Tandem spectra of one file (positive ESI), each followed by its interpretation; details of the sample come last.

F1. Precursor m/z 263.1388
- 70.0655, 100 "C4H8N+"
- 71.0686, 4
- 87.0442, 10 "C4H7O2+"
- 263.1393, 21 "C14H19N2O3+ (precursor)"
-> Composition C14H19N2O3+; not identified further. Class: Carboxylic acids and derivatives. Confidence 0.99. RT 85 s.

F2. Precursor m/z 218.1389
- 99.0441, 27 "C5H7O2+"
- 123.0804, 7 "C8H11O+"
- 125.0597, 4
- 127.0754, 7 "C7H11O2+"
- 137.0961, 5 "C9H13O+"
- 141.0911, 4 "C8H13O2+"
- 155.1068, 12 "C9H15O2+"
- 165.0912, 23 "C10H13O2+"
- 183.1017, 100 "C10H15O3+"
- 184.1050, 13
-> Composition C10H20NO4+; not identified further. Confidence 1.00. RT 90 s.

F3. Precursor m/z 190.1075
- 81.0701, 11 "C6H9+"
- 109.0649, 15 "C7H9O+"
- 111.0441, 9 "C6H7O2+"
- 127.0754, 15 "C7H11O2+"
- 137.0597, 87 "C8H9O2+"
- 138.0632, 9
- 155.0703, 41 "C8H11O3+"
- 167.9770, 10
- 173.0809, 100 "C8H13O4+"
- 174.0843, 12
-> Composition C8H16NO4+; not identified further. Confidence 1.00. RT 85 s.

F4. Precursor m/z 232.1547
- 83.0606, 62
- 103.0543, 21 "C8H7+"
- 112.1121, 31 "C7H14N+"
- 131.0492, 24
- 158.1176, 31 "C8H16NO2+"
- 179.1069, 51 "C11H15O2+"
- 186.1489, 100 "C10H20NO2+"
- 196.1331, 22 "C11H18NO2+"
- 197.1175, 20 "C11H17O3+"
- 232.1535, 32 "C11H22NO4+ (precursor)"
-> Composition C11H22NO4+; not identified further. Confidence 0.95. RT 97 s.

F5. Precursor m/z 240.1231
- 70.0655, 100
- 89.0598, 62 "C4H9O2+"
- 105.0336, 23 "C7H5O+"
- 112.0870, 85
- 133.0860, 23 "C6H13O3+"
- 159.0441, 19 "C10H7O2+"
- 163.0755, 29 "C10H11O2+"
- 191.0703, 58 "C11H11O3+"
- 223.0967, 50 "C12H15O4+"
- 240.1231, 79 "C12H18NO4+ (precursor)"
-> Composition C12H18NO4+; not identified further. Confidence 0.93. RT 90 s.

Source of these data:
Sample origin: Homo sapiens
Mass spectrometer: Q Exactive
Run details: method: C18 reverse phase, positive ESI, Q Exactive; material: oral cavity swab; extract: ethanol-water (9:1); time: day 14
MassIVE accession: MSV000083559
